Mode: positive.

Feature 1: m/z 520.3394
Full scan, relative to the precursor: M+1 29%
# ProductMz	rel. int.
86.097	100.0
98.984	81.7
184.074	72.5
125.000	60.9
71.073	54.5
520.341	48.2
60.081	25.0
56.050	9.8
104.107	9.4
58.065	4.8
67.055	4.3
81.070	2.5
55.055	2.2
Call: LPC 18:2, C26H50NO7P, [M+H]+; lysophosphatidylcholine by its class-specific fragments. RT 9.0 min. Energy setting: 53.
Fragment ions: 56.050 C3H6N+; 58.065 C3H8N+; 60.081 C3H10N+; 67.055 C5H7+; 86.097 C5H12N+; 98.984 H4O4P+; 104.107 C5H14NO+; 125.000 C2H6O4P+; 184.074 C5H15NO4P+; 520.341 precursor

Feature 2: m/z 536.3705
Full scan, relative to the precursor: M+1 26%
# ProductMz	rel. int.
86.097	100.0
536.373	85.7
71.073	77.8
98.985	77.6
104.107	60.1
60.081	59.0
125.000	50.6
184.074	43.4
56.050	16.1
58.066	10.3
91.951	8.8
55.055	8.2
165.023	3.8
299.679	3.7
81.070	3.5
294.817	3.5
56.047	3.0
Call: Lipid: LPC 19:1 (C27H54NO7P, [M+H]+). The chain is known only by its carbons and double bonds. RT 9.2 min. Energy setting: 53.
Fragment ions: 55.055 C4H7+; 56.050 C3H6N+; 58.066 C3H8N+; 60.081 C3H10N+; 86.097 C5H12N+; 98.985 H4O4P+; 104.107 C5H14NO+; 125.000 C2H6O4P+; 184.074 C5H15NO4P+; 536.373 precursor

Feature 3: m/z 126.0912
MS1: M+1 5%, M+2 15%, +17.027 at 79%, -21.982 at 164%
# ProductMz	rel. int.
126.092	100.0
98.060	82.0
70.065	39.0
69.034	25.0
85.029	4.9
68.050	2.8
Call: Composition C7H12NO+; not identified further. RT 9.4 min. Energy setting: 53.
Fragment ions: 69.034 C4H5O+ (C3H7N lost); 70.065 C4H8N+ (C3H4O lost); 98.060 C5H8NO+ (C2H4 lost); 126.092 precursor
Possible structures (probability): 1-(3-hydroxypropyl)pyrrolidin-2-one, O=C1CCCN1CCCO as [M+H-H2O]+: 0.18; 1-prop-2-enylpyrrolidin-2-one, C=CCN1CCCC1=O as [M+H]+: 0.03; something else: 0.79

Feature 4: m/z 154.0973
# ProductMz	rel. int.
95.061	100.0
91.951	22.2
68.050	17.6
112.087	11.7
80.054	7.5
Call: Ion C7H12N3O+, likely [M+H]+ of C7H11N3O; structure open. RT 9.3 min. Energy setting: 53.
Fragment ions: 68.050 C4H6N+ (C3H6N2O lost); 95.061 C5H7N2+ (C2H5NO lost); 112.087 C5H10N3+ (C2H2O lost)
Possible structures for C7H11N3O [M+H]+ (probability): N-Acetylhistamine, CC(=O)NCCc1c[nH]cn1: 0.47; N-[2-(1H-imidazol-2-yl)ethyl]acetamide, CC(=O)NCCc1ncc[nH]1: 0.03; something else: 0.50

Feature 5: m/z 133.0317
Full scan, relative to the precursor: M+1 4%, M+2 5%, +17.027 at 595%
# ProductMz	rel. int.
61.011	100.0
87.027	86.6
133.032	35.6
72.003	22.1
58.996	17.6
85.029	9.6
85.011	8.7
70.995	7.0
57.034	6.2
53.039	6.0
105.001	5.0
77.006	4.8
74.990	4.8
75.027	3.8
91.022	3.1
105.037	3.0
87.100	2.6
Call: Composition C5H9O2S+; not identified further. RT 9.2 min. Energy setting: 53.
Fragment ions: 53.039 C4H5+ (CH4O2S lost); 57.034 C3H5O+ (C2H4OS lost); 58.996 C2H3S+ (C3H6O2 lost); 61.011 C2H5S+ (C3H4O2 lost); 70.995 C3H3S+ (C2H6O2 lost); 74.990 C2H3OS+ (C3H6O lost); 77.006 C2H5OS+ (C3H4O lost); 85.011 C4H5S+ (CH4O2 lost); 85.029 C4H5O2+ (CH4S lost); 87.027 C4H7S+ (CH2O2 lost); 105.001 C3H5O2S+ (C2H4 lost); 133.032 precursor

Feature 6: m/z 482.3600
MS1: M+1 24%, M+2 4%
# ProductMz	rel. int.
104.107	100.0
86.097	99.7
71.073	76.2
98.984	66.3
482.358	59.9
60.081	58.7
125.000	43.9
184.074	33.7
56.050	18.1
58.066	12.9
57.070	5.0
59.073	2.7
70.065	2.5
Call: LPC O-16:0, C24H52NO6P, [M+H]+ (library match). (ether lysophosphatidylcholine). RT 9.4 min. Energy setting: 53.
Fragment ions: 56.050 C3H6N+; 57.070 C4H9+; 58.066 C3H8N+; 60.081 C3H10N+; 86.097 C5H12N+; 98.984 H4O4P+; 104.107 C5H14NO+; 125.000 C2H6O4P+; 184.074 C5H15NO4P+; 482.358 precursor

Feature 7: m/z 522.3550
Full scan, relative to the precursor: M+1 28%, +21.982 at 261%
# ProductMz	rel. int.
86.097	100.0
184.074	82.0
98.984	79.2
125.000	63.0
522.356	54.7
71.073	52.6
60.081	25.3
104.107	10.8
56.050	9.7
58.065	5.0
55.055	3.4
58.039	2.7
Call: Fragments are those of a lysophosphatidylcholine. Mass fits LPC 18:1, C26H52NO7P, as [M+H]+. Double-bond position and branching are not determined. RT 9.0 min. Energy setting: 53.
Fragment ions: 56.050 C3H6N+; 58.065 C3H8N+; 60.081 C3H10N+; 86.097 C5H12N+; 98.984 H4O4P+; 104.107 C5H14NO+; 125.000 C2H6O4P+; 184.074 C5H15NO4P+; 522.356 precursor

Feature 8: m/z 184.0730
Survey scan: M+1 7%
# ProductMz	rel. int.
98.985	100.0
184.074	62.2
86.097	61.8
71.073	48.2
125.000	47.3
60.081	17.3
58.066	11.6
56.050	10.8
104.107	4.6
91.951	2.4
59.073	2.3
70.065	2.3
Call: Composition C5H15NO4P+; not identified further. Possibly formed in the source. RT 9.1 min. Energy setting: 53.
Fragment ions: 56.050 C3H6N+; 58.066 C3H8N+; 60.081 C3H10N+; 86.097 C5H12N+ (H3PO4 lost); 98.985 H4O4P+ (C5H11N lost); 104.107 C5H14NO+ (HPO3 lost); 125.000 C2H6O4P+ (C3H9N lost); 184.074 precursor

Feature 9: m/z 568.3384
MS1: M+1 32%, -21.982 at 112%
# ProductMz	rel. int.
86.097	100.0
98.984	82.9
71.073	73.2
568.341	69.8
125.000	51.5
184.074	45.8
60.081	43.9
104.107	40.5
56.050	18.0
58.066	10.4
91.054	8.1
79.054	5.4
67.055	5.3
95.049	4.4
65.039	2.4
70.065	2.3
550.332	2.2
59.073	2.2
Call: Composition C30H51NO7P+; not identified further. Class: Glycerophospholipids. RT 9.1 min. Energy setting: 53.
Fragment ions: 56.050 C3H6N+; 58.066 C3H8N+; 60.081 C3H10N+; 67.055 C5H7+; 79.054 C6H7+; 86.097 C5H12N+; 91.054 C7H7+; 95.049 C6H7O+; 98.984 H4O4P+; 104.107 C5H14NO+; 125.000 C2H6O4P+; 184.074 C5H15NO4P+; 568.341 precursor

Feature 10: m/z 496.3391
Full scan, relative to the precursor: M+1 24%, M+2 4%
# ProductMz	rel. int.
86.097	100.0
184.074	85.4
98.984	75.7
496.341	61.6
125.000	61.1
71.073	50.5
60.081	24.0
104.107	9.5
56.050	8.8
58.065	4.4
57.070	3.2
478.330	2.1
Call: Lipid: LPC 16:0 (C24H50NO7P, [M+H]+). Branching and the place of the chain on the backbone are not determined. RT 9.0 min. Energy setting: 53.
Fragment ions: 56.050 C3H6N+; 58.065 C3H8N+; 60.081 C3H10N+; 86.097 C5H12N+; 98.984 H4O4P+; 104.107 C5H14NO+; 125.000 C2H6O4P+; 184.074 C5H15NO4P+; 496.341 precursor

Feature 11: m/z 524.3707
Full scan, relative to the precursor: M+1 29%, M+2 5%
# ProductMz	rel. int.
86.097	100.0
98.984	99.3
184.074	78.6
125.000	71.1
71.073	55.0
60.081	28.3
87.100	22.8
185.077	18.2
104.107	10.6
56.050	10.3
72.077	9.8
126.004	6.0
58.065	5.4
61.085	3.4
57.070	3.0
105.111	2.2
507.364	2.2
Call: LPC 18:0, C26H54NO7P, [M+H]+; lysophosphatidylcholine by its class-specific fragments. RT 9.0 min. Energy setting: 53.
Fragment ions: 56.050 C3H6N+; 58.065 C3H8N+; 60.081 C3H10N+; 86.097 C5H12N+; 98.984 H4O4P+; 104.107 C5H14NO+; 125.000 C2H6O4P+; 184.074 C5H15NO4P+

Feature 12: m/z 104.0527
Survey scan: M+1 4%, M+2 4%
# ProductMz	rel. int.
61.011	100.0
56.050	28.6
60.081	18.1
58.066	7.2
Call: Ion C4H10NS+, likely [M+H]+ of C4H9NS; structure open. RT 9.3 min. Energy setting: 53.
Fragment ions: 56.050 C3H6N+ (CH4S lost); 58.066 C3H8N+ (CH2S lost); 60.081 C3H10N+ (CS lost); 61.011 C2H5S+ (C2H5N lost)
Possible structures for C4H9NS [M+H]+ (probability): CSCCC=N (in silico): 0.17; 1-(methylsulfanylmethyl)aziridine, CSCN1CC1: 0.10; N-(methylsulfanylmethyl)ethenamine, C=CNCSC: 0.05; something else: 0.68

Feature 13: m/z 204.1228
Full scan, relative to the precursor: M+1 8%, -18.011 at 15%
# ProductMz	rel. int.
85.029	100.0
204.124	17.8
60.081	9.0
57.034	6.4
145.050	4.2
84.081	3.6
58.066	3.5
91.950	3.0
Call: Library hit: Acetylcarnitine; C9H17NO4; [M+H]+; CC(=O)OC(CC(=O)[O-])C[N+](C)(C)C. Class: Lipids and lipid-like molecules / Fatty Acyls. RT 9.3 min. Energy setting: 53.
Fragment ions: 57.034 C3H5O+; 58.066 C3H8N+ dimethyliminium; 60.081 C3H10N+ protonated trimethylamine; 84.081 C5H10N+; 85.029 C4H5O2+ acylcarnitine marker; 204.124 precursor

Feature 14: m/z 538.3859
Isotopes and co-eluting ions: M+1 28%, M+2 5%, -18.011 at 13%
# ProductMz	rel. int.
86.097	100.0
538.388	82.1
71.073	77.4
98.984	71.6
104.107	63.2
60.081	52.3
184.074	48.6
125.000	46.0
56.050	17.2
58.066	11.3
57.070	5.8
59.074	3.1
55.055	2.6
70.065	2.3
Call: Lipid: LPC 19:0 (C27H56NO7P, [M+H]+). Branching and the place of the chain on the backbone are not determined. RT 9.1 min. Energy setting: 53.
Fragment ions: 56.050 C3H6N+; 57.070 C4H9+; 58.066 C3H8N+; 60.081 C3H10N+; 86.097 C5H12N+; 98.984 H4O4P+; 104.107 C5H14NO+; 125.000 C2H6O4P+; 184.074 C5H15NO4P+; 538.388 precursor

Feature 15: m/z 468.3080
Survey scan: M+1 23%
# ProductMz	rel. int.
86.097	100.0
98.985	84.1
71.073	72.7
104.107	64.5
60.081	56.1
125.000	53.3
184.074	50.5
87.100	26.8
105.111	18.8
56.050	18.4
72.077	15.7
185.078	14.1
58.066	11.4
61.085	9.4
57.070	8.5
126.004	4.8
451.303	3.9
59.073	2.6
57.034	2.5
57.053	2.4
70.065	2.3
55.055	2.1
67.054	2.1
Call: Lipid: LPC 14:0 (C22H46NO7P, [M+H]+). RT 9.3 min. Energy setting: 53.
Fragment ions: 56.050 C3H6N+; 57.070 C4H9+; 58.066 C3H8N+; 60.081 C3H10N+; 86.097 C5H12N+; 98.985 H4O4P+; 104.107 C5H14NO+; 125.000 C2H6O4P+; 184.074 C5H15NO4P+

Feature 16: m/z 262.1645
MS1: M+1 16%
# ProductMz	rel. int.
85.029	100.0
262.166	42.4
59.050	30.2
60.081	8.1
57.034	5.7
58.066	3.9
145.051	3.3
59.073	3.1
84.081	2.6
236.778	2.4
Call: Level 3: CAR 5:0;O | C12H23NO5 | [M+H]+. RT 9.3 min. Energy setting: 53.
Fragment ions: 57.034 C3H5O+; 59.050 C3H7O+; 60.081 C3H10N+; 85.029 C4H5O2+; 262.166 precursor

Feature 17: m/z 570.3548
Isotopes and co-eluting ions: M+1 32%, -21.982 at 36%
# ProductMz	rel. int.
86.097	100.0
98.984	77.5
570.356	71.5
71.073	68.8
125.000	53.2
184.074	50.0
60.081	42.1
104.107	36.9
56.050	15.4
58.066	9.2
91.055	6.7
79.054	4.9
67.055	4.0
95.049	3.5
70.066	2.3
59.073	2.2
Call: Lipid: LPC 22:5 (C30H52NO7P, [M+H]+). RT 9.0 min. Energy setting: 53.
Fragment ions: 56.050 C3H6N+; 58.066 C3H8N+; 60.081 C3H10N+; 67.055 C5H7+; 79.054 C6H7+; 86.097 C5H12N+; 91.055 C7H7+; 98.984 H4O4P+; 104.107 C5H14NO+; 125.000 C2H6O4P+; 184.074 C5H15NO4P+; 570.356 precursor

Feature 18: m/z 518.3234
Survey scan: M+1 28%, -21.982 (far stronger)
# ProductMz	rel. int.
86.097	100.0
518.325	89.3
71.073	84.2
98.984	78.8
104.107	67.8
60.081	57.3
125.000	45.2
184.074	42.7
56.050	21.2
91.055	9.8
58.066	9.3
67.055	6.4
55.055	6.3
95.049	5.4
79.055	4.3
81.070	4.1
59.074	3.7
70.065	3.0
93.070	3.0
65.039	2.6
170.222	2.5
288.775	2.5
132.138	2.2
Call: Composition C26H49NO7P+; not identified further. Class: Glycerophospholipids. RT 9.2 min. Energy setting: 53.
Fragment ions: 55.055 C4H7+; 56.050 C3H6N+; 58.066 C3H8N+; 60.081 C3H10N+; 67.055 C5H7+; 79.055 C6H7+; 81.070 C6H9+; 86.097 C5H12N+; 91.055 C7H7+; 95.049 C6H7O+; 98.984 H4O4P+; 104.107 C5H14NO+; 125.000 C2H6O4P+; 184.074 C5H15NO4P+; 518.325 precursor

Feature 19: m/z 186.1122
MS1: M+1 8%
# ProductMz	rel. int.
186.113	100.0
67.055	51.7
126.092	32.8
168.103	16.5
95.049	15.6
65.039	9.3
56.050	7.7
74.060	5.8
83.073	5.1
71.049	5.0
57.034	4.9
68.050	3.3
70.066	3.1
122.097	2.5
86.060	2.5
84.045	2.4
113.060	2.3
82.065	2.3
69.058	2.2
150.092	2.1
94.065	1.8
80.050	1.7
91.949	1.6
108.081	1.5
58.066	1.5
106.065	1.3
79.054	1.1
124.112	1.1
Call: Composition C9H16NO3+; not identified further. RT 9.4 min. Energy setting: 53.
Fragment ions: 56.050 C3H6N+; 57.034 C3H5O+; 65.039 C5H5+; 67.055 C5H7+; 68.050 C4H6N+; 70.066 C4H8N+; 71.049 C4H7O+; 74.060 C3H8NO+; 82.065 C5H8N+; 84.045 C4H6NO+; 86.060 C4H8NO+; 95.049 C6H7O+ (C3H9NO2 lost); 113.060 C6H9O2+ (C3H7NO lost); 122.097 C8H12N+ (CH2O2 + H2O lost); 126.092 C7H12NO+ (C2H4O2 lost); 150.092 C9H12NO+ (2 H2O lost); 168.103 C9H14NO2+ (H2O lost); 186.113 precursor

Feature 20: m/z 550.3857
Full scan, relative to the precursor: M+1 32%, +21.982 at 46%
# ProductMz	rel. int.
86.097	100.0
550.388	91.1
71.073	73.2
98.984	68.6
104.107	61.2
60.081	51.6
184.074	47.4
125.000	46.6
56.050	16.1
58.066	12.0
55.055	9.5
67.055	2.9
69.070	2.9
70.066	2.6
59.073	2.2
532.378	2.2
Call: LPC 20:1, C28H56NO7P, [M+H]+; lysophosphatidylcholine by its class-specific fragments. RT 9.1 min. Energy setting: 53.
Fragment ions: 55.055 C4H7+; 56.050 C3H6N+; 58.066 C3H8N+; 60.081 C3H10N+; 86.097 C5H12N+; 98.984 H4O4P+; 104.107 C5H14NO+; 125.000 C2H6O4P+; 184.074 C5H15NO4P+; 550.388 precursor

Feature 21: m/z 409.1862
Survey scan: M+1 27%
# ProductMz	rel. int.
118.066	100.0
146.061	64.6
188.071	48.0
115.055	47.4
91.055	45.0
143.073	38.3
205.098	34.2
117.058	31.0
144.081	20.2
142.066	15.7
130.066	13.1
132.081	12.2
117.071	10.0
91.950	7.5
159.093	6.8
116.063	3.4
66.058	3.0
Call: Composition C22H25N4O4+; not identified further. RT 9.0 min. Energy setting: 53.
Fragment ions: 91.055 C7H7+; 115.055 C9H7+; 117.058 C8H7N+•; 117.071 C9H9+; 118.066 C8H8N+; 130.066 C9H8N+; 132.081 C9H10N+; 142.066 C10H8N+; 143.073 C10H9N+•; 144.081 C10H10N+; 146.061 C9H8NO+; 159.093 C10H11N2+; 188.071 C11H10NO2+; 205.098 C11H13N2O2+
Possible structures for C11H12N2O2 [2M+H]+ (probability): Tryptophan, NC(Cc1c[nH]c2ccccc12)C(=O)O: 0.30; something else: 0.70

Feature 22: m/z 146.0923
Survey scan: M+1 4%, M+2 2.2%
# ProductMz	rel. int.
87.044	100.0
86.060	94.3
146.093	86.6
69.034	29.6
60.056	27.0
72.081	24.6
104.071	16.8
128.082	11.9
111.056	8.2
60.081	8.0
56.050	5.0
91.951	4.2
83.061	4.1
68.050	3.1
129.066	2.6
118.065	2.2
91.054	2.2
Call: Neutral formula C5H11N3O2 ([M+H]+); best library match 4-guanidinobutanoic acid, SMILES N=C(N)NCCCC(=O)O. RT 9.3 min. Energy setting: 53.
Fragment ions: 56.050 C3H6N+ (C2H6N2O2 lost); 68.050 C4H6N+ (CH6N2O2 lost); 69.034 C4H5O+ (CH7N3O lost); 83.061 C4H7N2+ (CH5NO2 lost); 86.060 C4H8NO+ (CH4N2O lost); 87.044 C4H7O2+ from *CCCC(=O)O; 104.071 C4H10NO2+ (CH2N2 lost); 111.056 C5H7N2O+ (H2O + NH3 lost); 128.082 C5H10N3O+ (H2O lost); 146.093 precursor

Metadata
Sample origin: Rattus norvegicus
Instrument: Thermo Q Exactive Orbitrap
Health: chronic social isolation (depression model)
Time: 3 weeks treatment
Material: serum
Treatment: vehicle (saline)
Sample: group: Chronic social isolation; chromatography: HILIC; SeQuant ZIC-HILIC (150 x 2.1mm,5um)
Data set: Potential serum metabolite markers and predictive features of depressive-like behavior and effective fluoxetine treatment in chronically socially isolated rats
